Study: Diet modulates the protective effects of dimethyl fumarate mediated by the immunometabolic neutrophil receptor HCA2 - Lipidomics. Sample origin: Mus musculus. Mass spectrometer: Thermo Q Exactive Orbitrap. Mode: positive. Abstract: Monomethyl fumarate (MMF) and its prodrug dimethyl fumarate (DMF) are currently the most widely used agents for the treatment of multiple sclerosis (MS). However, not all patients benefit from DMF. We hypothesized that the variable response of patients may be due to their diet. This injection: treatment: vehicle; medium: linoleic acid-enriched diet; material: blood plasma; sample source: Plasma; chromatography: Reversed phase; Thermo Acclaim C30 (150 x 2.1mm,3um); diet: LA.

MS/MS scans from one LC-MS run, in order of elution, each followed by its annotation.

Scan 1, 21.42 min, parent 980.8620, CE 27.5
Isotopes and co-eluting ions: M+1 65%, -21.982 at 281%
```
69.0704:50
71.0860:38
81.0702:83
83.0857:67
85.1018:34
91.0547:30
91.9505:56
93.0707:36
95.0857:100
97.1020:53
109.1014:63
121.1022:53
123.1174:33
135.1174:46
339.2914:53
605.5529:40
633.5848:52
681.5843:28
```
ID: Best ion formula, uncertain: C63H114NO6+.
Fragment ions: 69.0704 C5H9+ | 71.0860 C5H11+ | 81.0702 C6H9+ | 83.0857 C6H11+ | 85.1018 C6H13+ | 91.0547 C7H7+ | 93.0707 C7H9+ | 95.0857 C7H11+ | 97.1020 C7H13+ | 109.1014 C8H13+ | 121.1022 C9H13+ | 123.1174 C9H15+ | 135.1174 C10H15+ | 339.2914 C21H39O3+ | 605.5529 C39H73O4+ | 633.5848 C41H77O4+ | 681.5843 C45H77O4+

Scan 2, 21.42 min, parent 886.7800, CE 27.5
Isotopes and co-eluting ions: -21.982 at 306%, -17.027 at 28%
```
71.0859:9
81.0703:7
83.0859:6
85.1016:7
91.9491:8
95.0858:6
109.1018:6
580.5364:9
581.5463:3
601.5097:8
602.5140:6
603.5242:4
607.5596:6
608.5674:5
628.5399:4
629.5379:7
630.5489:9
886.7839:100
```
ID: The ion is C54H105NNaO6+. This ion alone may not settle the call.
Fragment ions: 71.0859 C5H11+ | 81.0703 C6H9+ | 83.0859 C6H11+ | 85.1016 C6H13+ | 95.0858 C7H11+ | 109.1018 C8H13+ | 580.5364 C36H70NO4+ | 602.5140 C36H69NNaO4+ | 608.5674 C38H74NO4+ | 630.5489 C38H73NNaO4+ | 886.7839 C54H105NNaO6+ precursor

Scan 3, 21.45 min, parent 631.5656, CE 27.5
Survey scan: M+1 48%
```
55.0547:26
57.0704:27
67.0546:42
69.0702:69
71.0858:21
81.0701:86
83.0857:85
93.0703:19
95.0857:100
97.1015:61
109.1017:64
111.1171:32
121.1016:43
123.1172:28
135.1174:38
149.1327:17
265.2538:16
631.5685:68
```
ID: The ion is C41H75O4+.
Fragment ions: 55.0547 C4H7+ | 57.0704 C4H9+ | 67.0546 C5H7+ | 69.0702 C5H9+ | 71.0858 C5H11+ | 81.0701 C6H9+ | 83.0857 C6H11+ | 93.0703 C7H9+ | 95.0857 C7H11+ | 97.1015 C7H13+ | 109.1017 C8H13+ | 111.1171 C8H15+ | 121.1016 C9H13+ | 123.1172 C9H15+ | 135.1174 C10H15+ | 149.1327 C11H17+ | 265.2538 C18H33O+ | 631.5685 C41H75O4+ precursor

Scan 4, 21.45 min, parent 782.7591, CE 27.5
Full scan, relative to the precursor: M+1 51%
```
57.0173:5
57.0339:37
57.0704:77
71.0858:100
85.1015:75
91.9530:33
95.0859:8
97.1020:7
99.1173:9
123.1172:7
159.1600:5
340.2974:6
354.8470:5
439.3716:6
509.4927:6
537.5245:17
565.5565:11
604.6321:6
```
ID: C49H100NO5+; most likely C49H96O5 as [M+NH4]+. No structure assigned. Likely class: Glycerolipids.
Fragment ions: 57.0339 C3H5O+ | 57.0704 C4H9+ | 71.0858 C5H11+ | 85.1015 C6H13+ | 95.0859 C7H11+ | 97.1020 C7H13+ | 99.1173 C7H15+ | 123.1172 C9H15+ | 509.4927 C33H65O3+ | 537.5245 C35H69O3+ | 565.5565 C37H73O3+

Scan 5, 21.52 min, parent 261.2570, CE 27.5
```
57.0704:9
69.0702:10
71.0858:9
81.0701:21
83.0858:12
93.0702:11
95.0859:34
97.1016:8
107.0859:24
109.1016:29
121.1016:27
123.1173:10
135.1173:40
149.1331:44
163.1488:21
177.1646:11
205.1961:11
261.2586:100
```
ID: The ion is C19H33+. Likely class: Unsaturated hydrocarbons.
Fragment ions: 57.0704 C4H9+ | 69.0702 C5H9+ | 71.0858 C5H11+ | 81.0701 C6H9+ | 83.0858 C6H11+ | 93.0702 C7H9+ | 95.0859 C7H11+ | 97.1016 C7H13+ | 107.0859 C8H11+ | 109.1016 C8H13+ | 121.1016 C9H13+ | 123.1173 C9H15+ | 135.1173 C10H15+ | 149.1331 C11H17+ | 163.1488 C12H19+ | 177.1646 C13H21+ | 205.1961 C15H25+ | 261.2586 C19H33+ precursor

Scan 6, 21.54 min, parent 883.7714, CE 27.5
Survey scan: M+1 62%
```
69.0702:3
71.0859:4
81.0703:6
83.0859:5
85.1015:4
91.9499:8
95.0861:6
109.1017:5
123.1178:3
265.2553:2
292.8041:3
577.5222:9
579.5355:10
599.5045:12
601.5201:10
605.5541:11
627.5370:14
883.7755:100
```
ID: C55H104NaO6+; most likely C55H104O6 as [M+Na]+. No structure assigned. Likely class: Glycerolipids.
Fragment ions: 69.0702 C5H9+ | 71.0859 C5H11+ | 81.0703 C6H9+ | 83.0859 C6H11+ | 85.1015 C6H13+ | 95.0861 C7H11+ | 109.1017 C8H13+ | 123.1178 C9H15+ | 265.2553 C18H33O+ | 599.5045 C37H68NaO4+ | 627.5370 C39H72NaO4+ | 883.7755 C55H104NaO6+ precursor

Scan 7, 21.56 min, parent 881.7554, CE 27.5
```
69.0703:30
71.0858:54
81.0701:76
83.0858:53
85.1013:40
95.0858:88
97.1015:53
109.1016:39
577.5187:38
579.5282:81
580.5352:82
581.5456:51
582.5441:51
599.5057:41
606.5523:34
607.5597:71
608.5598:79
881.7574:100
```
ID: Best ion formula, uncertain: C55H102NaO6+.
Fragment ions: 69.0703 C5H9+ | 71.0858 C5H11+ | 81.0701 C6H9+ | 83.0858 C6H11+ | 85.1013 C6H13+ | 95.0858 C7H11+ | 97.1015 C7H13+ | 109.1016 C8H13+ | 881.7574 C55H102NaO6+ precursor

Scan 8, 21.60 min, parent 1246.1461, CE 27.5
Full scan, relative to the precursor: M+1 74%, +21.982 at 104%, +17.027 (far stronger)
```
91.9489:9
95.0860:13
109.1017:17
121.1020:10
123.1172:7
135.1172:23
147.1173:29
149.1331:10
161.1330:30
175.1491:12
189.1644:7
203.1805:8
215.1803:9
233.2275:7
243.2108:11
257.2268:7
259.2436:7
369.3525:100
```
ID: [2M+H]+ of CE 16:1, C43H74O2. This ion alone may not settle the call.
Fragment ions: 95.0860 C7H11+ | 109.1017 C8H13+ | 121.1020 C9H13+ | 123.1172 C9H15+ | 135.1172 C10H15+ | 147.1173 C11H15+ | 149.1331 C11H17+ | 161.1330 C12H17+ | 175.1491 C13H19+ | 189.1644 C14H21+ | 203.1805 C15H23+ | 215.1803 C16H23+ | 233.2275 C17H29+ | 243.2108 C18H27+ | 257.2268 C19H29+ | 259.2436 C19H31+ | 369.3525 C27H45+

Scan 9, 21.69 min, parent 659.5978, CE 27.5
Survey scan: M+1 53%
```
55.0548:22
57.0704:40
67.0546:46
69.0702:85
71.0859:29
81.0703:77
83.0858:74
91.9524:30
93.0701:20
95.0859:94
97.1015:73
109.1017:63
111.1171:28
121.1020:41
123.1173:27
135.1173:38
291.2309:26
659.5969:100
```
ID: C43H79O4+; most likely C43H80O5 as [M+H-H2O]+. No structure assigned.
Fragment ions: 55.0548 C4H7+ | 57.0704 C4H9+ | 67.0546 C5H7+ | 69.0702 C5H9+ | 71.0859 C5H11+ | 81.0703 C6H9+ | 83.0858 C6H11+ | 93.0701 C7H9+ | 95.0859 C7H11+ | 97.1015 C7H13+ | 109.1017 C8H13+ | 111.1171 C8H15+ | 121.1020 C9H13+ | 123.1173 C9H15+ | 135.1173 C10H15+ | 291.2309 C19H31O2+ | 659.5969 C43H79O4+ precursor

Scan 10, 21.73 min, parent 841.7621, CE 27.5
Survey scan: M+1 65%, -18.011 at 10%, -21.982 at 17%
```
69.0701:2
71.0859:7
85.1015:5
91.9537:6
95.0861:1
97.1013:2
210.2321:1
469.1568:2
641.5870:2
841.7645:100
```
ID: Best ion formula, uncertain: C53H102NaO5+.
Fragment ions: 69.0701 C5H9+ | 71.0859 C5H11+ | 85.1015 C6H13+ | 95.0861 C7H11+ | 97.1013 C7H13+ | 641.5870 C41H78NaO3+ | 841.7645 C53H102NaO5+ precursor

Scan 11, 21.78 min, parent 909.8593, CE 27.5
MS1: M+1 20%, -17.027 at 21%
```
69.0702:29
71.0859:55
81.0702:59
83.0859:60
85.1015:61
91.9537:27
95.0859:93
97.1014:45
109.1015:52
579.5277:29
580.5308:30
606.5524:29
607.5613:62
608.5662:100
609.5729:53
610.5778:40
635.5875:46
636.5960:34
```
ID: The ion is C56H113N2O6+. This ion alone may not settle the call.
Fragment ions: 69.0702 C5H9+ | 71.0859 C5H11+ | 81.0702 C6H9+ | 83.0859 C6H11+ | 85.1015 C6H13+ | 95.0859 C7H11+ | 97.1014 C7H13+ | 109.1015 C8H13+ | 580.5308 C36H70NO4+ | 608.5662 C38H74NO4+ | 610.5778 C38H76NO4+ | 636.5960 C40H78NO4+

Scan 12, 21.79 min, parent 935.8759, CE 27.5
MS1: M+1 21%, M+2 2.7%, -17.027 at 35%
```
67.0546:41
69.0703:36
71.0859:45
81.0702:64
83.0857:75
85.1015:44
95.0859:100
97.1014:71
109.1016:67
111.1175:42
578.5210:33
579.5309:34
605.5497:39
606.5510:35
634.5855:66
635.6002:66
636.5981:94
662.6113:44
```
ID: The ion is C58H115N2O6+. This ion alone may not settle the call.
Fragment ions: 67.0546 C5H7+ | 69.0703 C5H9+ | 71.0859 C5H11+ | 81.0702 C6H9+ | 83.0857 C6H11+ | 85.1015 C6H13+ | 95.0859 C7H11+ | 97.1014 C7H13+ | 109.1016 C8H13+ | 111.1175 C8H15+ | 578.5210 C36H68NO4+ | 606.5510 C38H72NO4+ | 635.6002 C41H79O4+ | 636.5981 C40H78NO4+ | 662.6113 C42H80NO4+

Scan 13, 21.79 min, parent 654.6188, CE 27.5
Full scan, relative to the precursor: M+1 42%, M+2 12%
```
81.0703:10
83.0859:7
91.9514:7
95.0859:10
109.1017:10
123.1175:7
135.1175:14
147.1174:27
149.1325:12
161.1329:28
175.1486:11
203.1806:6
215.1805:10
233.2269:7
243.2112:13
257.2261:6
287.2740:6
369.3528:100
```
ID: Level 3: CE 17:1 | C44H76O2 | [M+NH4]+.
Fragment ions: 81.0703 C6H9+ | 83.0859 C6H11+ | 95.0859 C7H11+ | 109.1017 C8H13+ | 123.1175 C9H15+ | 135.1175 C10H15+ | 147.1174 C11H15+ | 149.1325 C11H17+ | 161.1329 C12H17+ | 175.1486 C13H19+ | 203.1806 C15H23+ | 215.1805 C16H23+ | 233.2269 C17H29+ | 243.2112 C18H27+ | 257.2261 C19H29+ | 287.2740 C21H35+ | 369.3528 C27H45+

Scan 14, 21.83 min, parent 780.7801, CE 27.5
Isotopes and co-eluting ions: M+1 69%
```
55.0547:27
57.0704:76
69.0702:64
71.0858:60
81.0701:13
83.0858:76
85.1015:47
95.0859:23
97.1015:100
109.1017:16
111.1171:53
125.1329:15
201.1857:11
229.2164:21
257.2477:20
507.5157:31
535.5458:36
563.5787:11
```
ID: C50H102NO4+; most likely C50H98O4 as [M+NH4]+. No structure assigned.
Fragment ions: 55.0547 C4H7+ | 57.0704 C4H9+ | 69.0702 C5H9+ | 71.0858 C5H11+ | 81.0701 C6H9+ | 83.0858 C6H11+ | 85.1015 C6H13+ | 95.0859 C7H11+ | 97.1015 C7H13+ | 109.1017 C8H13+ | 111.1171 C8H15+ | 125.1329 C9H17+ | 201.1857 C12H25O2+ | 229.2164 C14H29O2+ | 257.2477 C16H33O2+ | 507.5157 C34H67O2+ | 535.5458 C36H71O2+ | 563.5787 C38H75O2+

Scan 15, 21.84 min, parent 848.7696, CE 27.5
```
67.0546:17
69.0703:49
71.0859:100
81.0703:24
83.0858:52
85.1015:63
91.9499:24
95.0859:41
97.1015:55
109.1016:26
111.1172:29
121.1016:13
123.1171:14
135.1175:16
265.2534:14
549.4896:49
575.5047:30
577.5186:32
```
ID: Best ion formula, uncertain: C53H102NO6+.
Fragment ions: 67.0546 C5H7+ | 69.0703 C5H9+ | 71.0859 C5H11+ | 81.0703 C6H9+ | 83.0858 C6H11+ | 85.1015 C6H13+ | 95.0859 C7H11+ | 97.1015 C7H13+ | 109.1016 C8H13+ | 111.1172 C8H15+ | 121.1016 C9H13+ | 123.1171 C9H15+ | 135.1175 C10H15+ | 265.2534 C18H33O+ | 549.4896 C35H65O4+ | 575.5047 C37H67O4+ | 577.5186 C37H69O4+

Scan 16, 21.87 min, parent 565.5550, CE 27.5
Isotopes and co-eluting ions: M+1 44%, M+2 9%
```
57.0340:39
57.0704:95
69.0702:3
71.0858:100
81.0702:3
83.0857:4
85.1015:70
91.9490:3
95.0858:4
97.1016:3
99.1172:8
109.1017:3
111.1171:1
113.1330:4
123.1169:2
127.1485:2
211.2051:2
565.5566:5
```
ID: Formula only (level 4): ion C37H73O3+; adduct uncertain.
Fragment ions: 57.0340 C3H5O+ | 57.0704 C4H9+ | 71.0858 C5H11+ | 85.1015 C6H13+ | 99.1172 C7H15+ | 565.5566 C37H73O3+ precursor

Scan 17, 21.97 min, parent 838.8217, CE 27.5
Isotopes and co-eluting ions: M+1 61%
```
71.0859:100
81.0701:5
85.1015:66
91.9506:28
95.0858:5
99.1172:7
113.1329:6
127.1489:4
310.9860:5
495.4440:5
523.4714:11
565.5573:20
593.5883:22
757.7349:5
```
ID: Best ion formula, uncertain: C53H108NO5+.
Fragment ions: 71.0859 C5H11+ | 81.0701 C6H9+ | 85.1015 C6H13+ | 95.0858 C7H11+ | 99.1172 C7H15+ | 113.1329 C8H17+ | 127.1489 C9H19+ | 565.5573 C37H73O3+ | 593.5883 C39H77O3+

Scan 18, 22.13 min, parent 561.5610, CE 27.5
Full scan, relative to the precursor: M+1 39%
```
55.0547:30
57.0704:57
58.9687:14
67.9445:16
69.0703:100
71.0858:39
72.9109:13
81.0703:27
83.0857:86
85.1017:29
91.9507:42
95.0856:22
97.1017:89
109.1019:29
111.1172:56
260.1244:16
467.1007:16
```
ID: Best ion formula, uncertain: C38H73O2+.
Fragment ions: 55.0547 C4H7+ | 57.0704 C4H9+ | 69.0703 C5H9+ | 71.0858 C5H11+ | 81.0703 C6H9+ | 83.0857 C6H11+ | 85.1017 C6H13+ | 95.0856 C7H11+ | 97.1017 C7H13+ | 109.1019 C8H13+ | 111.1172 C8H15+

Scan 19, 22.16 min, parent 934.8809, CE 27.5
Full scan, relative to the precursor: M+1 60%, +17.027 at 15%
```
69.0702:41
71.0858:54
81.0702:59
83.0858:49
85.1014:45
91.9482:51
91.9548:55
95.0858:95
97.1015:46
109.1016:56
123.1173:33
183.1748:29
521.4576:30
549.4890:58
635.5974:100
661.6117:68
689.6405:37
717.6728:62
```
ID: triacylglycerol; TG 56:1; C59H112O6; [M+NH4]+.
Fragment ions: 69.0702 C5H9+ | 71.0858 C5H11+ | 81.0702 C6H9+ | 83.0858 C6H11+ | 85.1014 C6H13+ | 95.0858 C7H11+ | 97.1015 C7H13+ | 109.1016 C8H13+ | 123.1173 C9H15+ | 183.1748 C12H23O+ | 521.4576 C33H61O4+ | 549.4890 C35H65O4+ | 635.5974 C41H79O4+ | 661.6117 C43H81O4+ | 717.6728 C47H89O4+

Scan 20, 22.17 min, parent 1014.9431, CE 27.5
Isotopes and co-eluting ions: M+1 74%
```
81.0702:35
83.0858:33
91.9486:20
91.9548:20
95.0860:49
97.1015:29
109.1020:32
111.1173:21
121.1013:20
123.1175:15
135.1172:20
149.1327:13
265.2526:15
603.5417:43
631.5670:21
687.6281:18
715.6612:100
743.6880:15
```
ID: Lipid: TG 62:3 (C65H120O6, [M+NH4]+).
Fragment ions: 81.0702 C6H9+ | 83.0858 C6H11+ | 95.0860 C7H11+ | 97.1015 C7H13+ | 109.1020 C8H13+ | 111.1173 C8H15+ | 121.1013 C9H13+ | 123.1175 C9H15+ | 135.1172 C10H15+ | 149.1327 C11H17+ | 265.2526 C18H33O+ | 603.5417 C39H71O4+ | 631.5670 C41H75O4+ | 687.6281 C45H83O4+ | 715.6612 C47H87O4+ | 743.6880 C49H91O4+

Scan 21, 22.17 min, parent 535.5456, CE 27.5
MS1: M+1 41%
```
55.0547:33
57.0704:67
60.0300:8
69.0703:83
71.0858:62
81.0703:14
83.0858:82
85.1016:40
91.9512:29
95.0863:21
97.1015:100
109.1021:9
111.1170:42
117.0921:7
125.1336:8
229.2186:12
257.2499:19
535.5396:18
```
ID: The ion is C36H71O2+.
Fragment ions: 55.0547 C4H7+ | 57.0704 C4H9+ | 69.0703 C5H9+ | 71.0858 C5H11+ | 81.0703 C6H9+ | 83.0858 C6H11+ | 85.1016 C6H13+ | 95.0863 C7H11+ | 97.1015 C7H13+ | 109.1021 C8H13+ | 111.1170 C8H15+ | 117.0921 C6H13O2+ | 125.1336 C9H17+ | 229.2186 C14H29O2+ | 257.2499 C16H33O2+

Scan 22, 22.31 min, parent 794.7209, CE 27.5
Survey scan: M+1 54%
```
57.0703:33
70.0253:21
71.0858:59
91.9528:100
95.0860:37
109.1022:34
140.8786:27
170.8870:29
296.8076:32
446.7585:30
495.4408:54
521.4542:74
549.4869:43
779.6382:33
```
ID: [M+NH4]+ of TG 46:1, C49H92O6 (rule-based lipid annotation).
Fragment ions: 57.0703 C4H9+ | 71.0858 C5H11+ | 95.0860 C7H11+ | 109.1022 C8H13+ | 495.4408 C31H59O4+ | 521.4542 C33H61O4+ | 549.4869 C35H65O4+

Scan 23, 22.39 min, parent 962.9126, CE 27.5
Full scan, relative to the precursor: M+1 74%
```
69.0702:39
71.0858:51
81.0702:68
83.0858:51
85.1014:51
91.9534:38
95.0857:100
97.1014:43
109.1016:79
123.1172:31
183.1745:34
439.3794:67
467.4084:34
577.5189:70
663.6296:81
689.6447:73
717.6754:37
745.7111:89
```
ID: triacylglycerol; TG 58:1; C61H116O6; [M+NH4]+.
Fragment ions: 69.0702 C5H9+ | 71.0858 C5H11+ | 81.0702 C6H9+ | 83.0858 C6H11+ | 85.1014 C6H13+ | 95.0857 C7H11+ | 97.1014 C7H13+ | 109.1016 C8H13+ | 123.1172 C9H15+ | 183.1745 C12H23O+ | 439.3794 C27H51O4+ | 467.4084 C29H55O4+ | 577.5189 C37H69O4+ | 663.6296 C43H83O4+ | 689.6447 C45H85O4+ | 717.6754 C47H89O4+ | 745.7111 C49H93O4+

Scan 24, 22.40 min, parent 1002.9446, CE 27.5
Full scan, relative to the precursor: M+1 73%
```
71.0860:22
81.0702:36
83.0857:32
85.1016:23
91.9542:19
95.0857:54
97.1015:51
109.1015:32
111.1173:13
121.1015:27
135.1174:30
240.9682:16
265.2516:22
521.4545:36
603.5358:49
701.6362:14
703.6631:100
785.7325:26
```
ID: The ion is C64H124NO6+.
Fragment ions: 71.0860 C5H11+ | 81.0702 C6H9+ | 83.0857 C6H11+ | 85.1016 C6H13+ | 95.0857 C7H11+ | 97.1015 C7H13+ | 109.1015 C8H13+ | 111.1173 C8H15+ | 121.1015 C9H13+ | 135.1174 C10H15+ | 265.2516 C18H33O+ | 603.5358 C39H71O4+ | 703.6631 C46H87O4+

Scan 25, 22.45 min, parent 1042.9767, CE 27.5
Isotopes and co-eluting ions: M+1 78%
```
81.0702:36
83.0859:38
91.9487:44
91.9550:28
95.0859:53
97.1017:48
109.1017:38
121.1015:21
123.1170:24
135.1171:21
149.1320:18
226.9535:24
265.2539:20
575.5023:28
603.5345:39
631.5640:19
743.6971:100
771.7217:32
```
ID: Best ion formula, uncertain: C67H128NO6+.
Fragment ions: 81.0702 C6H9+ | 83.0859 C6H11+ | 95.0859 C7H11+ | 97.1017 C7H13+ | 109.1017 C8H13+ | 121.1015 C9H13+ | 123.1170 C9H15+ | 135.1171 C10H15+ | 149.1320 C11H17+ | 265.2539 C18H33O+ | 575.5023 C37H67O4+ | 603.5345 C39H71O4+ | 631.5640 C41H75O4+ | 743.6971 C49H91O4+ | 771.7217 C51H95O4+

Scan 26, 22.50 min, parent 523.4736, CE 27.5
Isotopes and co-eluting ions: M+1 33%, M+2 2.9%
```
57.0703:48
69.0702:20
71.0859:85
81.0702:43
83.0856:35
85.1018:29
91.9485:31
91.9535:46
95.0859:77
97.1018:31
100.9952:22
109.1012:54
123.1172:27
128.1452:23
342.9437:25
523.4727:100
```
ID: The ion is C33H63O4+. Likely class: Glycerolipids.
Fragment ions: 57.0703 C4H9+ | 69.0702 C5H9+ | 71.0859 C5H11+ | 81.0702 C6H9+ | 83.0856 C6H11+ | 85.1018 C6H13+ | 95.0859 C7H11+ | 97.1018 C7H13+ | 109.1012 C8H13+ | 123.1172 C9H15+ | 523.4727 C33H63O4+ precursor

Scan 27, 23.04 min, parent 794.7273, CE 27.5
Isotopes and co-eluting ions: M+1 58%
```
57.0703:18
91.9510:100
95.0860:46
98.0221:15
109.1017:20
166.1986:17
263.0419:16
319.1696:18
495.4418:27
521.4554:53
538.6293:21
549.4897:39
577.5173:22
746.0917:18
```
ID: [M+NH4]+ of TG 46:1, C49H92O6 (rule-based lipid annotation). Only the total of carbons and double bonds is known.
Fragment ions: 57.0703 C4H9+ | 95.0860 C7H11+ | 109.1017 C8H13+ | 495.4418 C31H59O4+ | 521.4554 C33H61O4+ | 549.4897 C35H65O4+ | 577.5173 C37H69O4+

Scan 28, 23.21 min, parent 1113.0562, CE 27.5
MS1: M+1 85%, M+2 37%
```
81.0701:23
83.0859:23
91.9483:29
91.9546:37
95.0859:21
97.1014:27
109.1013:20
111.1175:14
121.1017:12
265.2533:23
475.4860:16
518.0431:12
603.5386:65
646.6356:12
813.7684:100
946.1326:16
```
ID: C72H138NO6+; most likely C72H134O6 as [M+NH4]+. No structure assigned.
Fragment ions: 81.0701 C6H9+ | 83.0859 C6H11+ | 95.0859 C7H11+ | 97.1014 C7H13+ | 109.1013 C8H13+ | 111.1175 C8H15+ | 121.1017 C9H13+ | 265.2533 C18H33O+ | 475.4860 C33H63O+ | 813.7684 C54H101O4+

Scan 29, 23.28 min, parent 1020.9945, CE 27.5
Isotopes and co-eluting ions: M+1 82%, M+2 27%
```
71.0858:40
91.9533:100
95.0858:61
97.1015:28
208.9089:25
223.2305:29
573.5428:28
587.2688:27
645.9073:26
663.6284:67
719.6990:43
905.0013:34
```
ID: Precursor ion composition C65H130NO6+; no structure assigned.
Fragment ions: 71.0858 C5H11+ | 95.0858 C7H11+ | 97.1015 C7H13+ | 573.5428 C35H73O5+ | 663.6284 C43H83O4+ | 719.6990 C47H91O4+
